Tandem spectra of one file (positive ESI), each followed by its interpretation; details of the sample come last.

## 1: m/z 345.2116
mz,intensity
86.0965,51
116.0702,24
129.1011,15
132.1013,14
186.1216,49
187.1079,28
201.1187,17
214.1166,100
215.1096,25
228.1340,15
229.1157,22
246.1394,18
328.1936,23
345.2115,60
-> Ion C15H29N4O5+, likely [M+H]+ of C15H28N4O5; structure open. Eluted at 131 s.
Annotated peaks: 86.0965 C5H12N+; 116.0702 C5H10NO2+; 129.1011 C6H13N2O+; 132.1013 C6H14NO2+; 186.1216 C8H16N3O2+; 187.1079 C8H15N2O3+; 214.1166 C9H16N3O3+; 228.1340 C10H18N3O3+; 229.1157 C10H17N2O4+; 345.2115 C15H29N4O5+ (precursor)

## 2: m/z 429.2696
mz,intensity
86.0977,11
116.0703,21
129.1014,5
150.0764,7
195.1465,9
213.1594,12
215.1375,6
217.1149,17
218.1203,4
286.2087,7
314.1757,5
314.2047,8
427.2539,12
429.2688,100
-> Ion C20H37N4O6+, likely [M+H]+ of C20H36N4O6; structure open. Eluted at 132 s.
Annotated peaks: 116.0703 C5H10NO2+; 129.1014 C6H13N2O+; 150.0764 C5H12NO4+; 213.1594 C11H21N2O2+; 215.1375 C10H19N2O3+; 286.2087 C14H28N3O3+; 314.1757 C19H24NO3+; 314.2047 C15H28N3O4+; 429.2688 C20H37N4O6+ (precursor)

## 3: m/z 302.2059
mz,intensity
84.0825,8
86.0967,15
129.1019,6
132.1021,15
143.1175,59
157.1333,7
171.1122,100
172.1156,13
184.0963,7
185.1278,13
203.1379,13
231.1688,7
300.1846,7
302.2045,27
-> Ion C14H28N3O4+, likely [M+H]+ of C14H27N3O4; structure open. Likely class: Polypeptides. Eluted at 133 s.
Chance of each structure for C14H27N3O4 [M+H]+: Val-Ala-Ile, CCC(C)C(NC(=O)C(C)NC(=O)C(N)C(C)C)C(=O)O: 0.12; Val-Ala-Leu, CC(C)CC(NC(=O)C(C)NC(=O)C(N)C(C)C)C(=O)O: 0.09; something else: 0.79
Annotated peaks: 86.0967 C5H12N+; 129.1019 C6H13N2O+; 132.1021 C6H14NO2+; 143.1175 C7H15N2O+; 157.1333 C8H17N2O+; 171.1122 C8H15N2O2+; 184.0963 C9H14NO3+; 185.1278 C9H17N2O2+; 203.1379 C9H19N2O3+ (C5H9NO lost); 231.1688 C11H23N2O3+ (C3H5NO lost); 302.2045 C14H28N3O4+ (precursor)

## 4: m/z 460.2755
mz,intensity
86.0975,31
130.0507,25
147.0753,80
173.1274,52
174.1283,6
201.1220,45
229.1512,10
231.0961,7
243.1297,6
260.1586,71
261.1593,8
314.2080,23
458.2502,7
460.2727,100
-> Ion C20H38N5O7+, likely [M+H]+ of C20H37N5O7; structure open. Eluted at 137 s.
Annotated peaks: 86.0975 C5H12N+; 130.0507 C5H8NO3+; 147.0753 C5H11N2O3+; 173.1274 C8H17N2O2+; 201.1220 C9H17N2O3+; 231.0961 C9H15N2O5+; 243.1297 C6H19N4O6+; 260.1586 C11H22N3O4+; 314.2080 C15H28N3O4+; 460.2727 C20H38N5O7+ (precursor)

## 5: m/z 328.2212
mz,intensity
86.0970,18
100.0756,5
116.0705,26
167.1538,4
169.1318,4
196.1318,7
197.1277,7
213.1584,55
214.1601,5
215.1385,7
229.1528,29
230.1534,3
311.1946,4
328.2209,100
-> Ion C16H30N3O4+, likely [M+H]+ of C16H29N3O4; structure open. Eluted at 139 s.
Chance of each structure for C16H29N3O4 [M+H]+: Leu-Val-Pro, CC(C)CC(N)C(=O)NC(C(=O)N1CCCC1C(=O)O)C(C)C: 0.06; Ile-Val-Pro, CCC(C)C(N)C(=O)NC(C(=O)N1CCCC1C(=O)O)C(C)C: 0.04; Val-Leu-Pro, CC(C)CC(NC(=O)C(N)C(C)C)C(=O)N1CCCC1C(=O)O: 0.03; something else: 0.87
Annotated peaks: 86.0970 C5H12N+; 100.0756 C5H10NO+; 116.0705 C5H10NO2+; 167.1538 C10H19N2+; 169.1318 C9H17N2O+; 196.1318 C11H18NO2+; 197.1277 C10H17N2O2+; 213.1584 C11H21N2O2+; 215.1385 C10H19N2O3+; 229.1528 C11H21N2O3+ (C5H9NO lost); 311.1946 C16H27N2O4+ (NH3 lost); 328.2209 C16H30N3O4+ (precursor)

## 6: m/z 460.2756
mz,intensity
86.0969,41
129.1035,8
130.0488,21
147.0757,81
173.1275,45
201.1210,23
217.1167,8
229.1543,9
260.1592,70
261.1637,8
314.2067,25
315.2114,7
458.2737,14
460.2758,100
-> Ion C20H38N5O7+, likely [M+H]+ of C20H37N5O7; structure open. Eluted at 139 s.
Annotated peaks: 86.0969 C5H12N+; 130.0488 C5H8NO3+; 147.0757 C5H11N2O3+; 173.1275 C8H17N2O2+; 217.1167 C9H17N2O4+; 229.1543 C11H21N2O3+; 260.1592 C11H22N3O4+; 314.2067 C15H28N3O4+; 460.2758 C20H38N5O7+ (precursor)

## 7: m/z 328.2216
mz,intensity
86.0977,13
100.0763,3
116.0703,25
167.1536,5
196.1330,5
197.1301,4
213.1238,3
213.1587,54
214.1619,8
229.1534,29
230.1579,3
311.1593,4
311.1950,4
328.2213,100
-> Ion C16H30N3O4+, likely [M+H]+ of C16H29N3O4; structure open. Likely class: Carboxylic acids and derivatives. Eluted at 140 s.
Chance of each structure for C16H29N3O4 [M+H]+: Val-Leu-Pro, CC(C)CC(NC(=O)C(N)C(C)C)C(=O)N1CCCC1C(=O)O: 0.15; Val-Ile-Pro, CCC(C)C(NC(=O)C(N)C(C)C)C(=O)N1CCCC1C(=O)O: 0.10; Ile-Val-Pro, CCC(C)C(N)C(=O)NC(C(=O)N1CCCC1C(=O)O)C(C)C: 0.05; Leu-Val-Pro, CC(C)CC(N)C(=O)NC(C(=O)N1CCCC1C(=O)O)C(C)C: 0.05; something else: 0.65
Annotated peaks: 100.0763 C5H10NO+; 116.0703 C5H10NO2+; 167.1536 C10H19N2+; 196.1330 C11H18NO2+; 197.1301 C15H17+; 213.1238 C10H17N2O3+; 213.1587 C11H21N2O2+; 229.1534 C11H21N2O3+ (C5H9NO lost); 311.1950 C16H27N2O4+ (NH3 lost); 328.2213 C16H30N3O4+ (precursor)

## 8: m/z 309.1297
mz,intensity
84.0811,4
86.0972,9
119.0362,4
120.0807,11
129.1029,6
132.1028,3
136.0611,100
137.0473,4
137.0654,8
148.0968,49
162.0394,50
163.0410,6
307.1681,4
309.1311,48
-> Ion C12H17N6O4+, likely [M+H]+ of C12H16N6O4; structure open. Eluted at 141 s.
Annotated peaks: 86.0972 C5H12N+; 120.0807 C8H10N+; 129.1029 C6H13N2O+; 148.0968 C6H14NO3+; 162.0394 C6H4N5O+; 309.1311 C12H17N6O4+ (precursor)

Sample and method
Organism: Mus musculus
Acquired on: maXis
Preparation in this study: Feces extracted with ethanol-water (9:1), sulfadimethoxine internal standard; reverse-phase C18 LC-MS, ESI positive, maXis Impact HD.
This injection: antibiotics: none; method: reverse phase C18, ESI positive, maXis Impact HD; strain: C57Bl/6; health: FVB, NASH driven HCC; time: 5 months; extract: ethanol-water (9:1); material: feces; treatment: high-fat diet
Title: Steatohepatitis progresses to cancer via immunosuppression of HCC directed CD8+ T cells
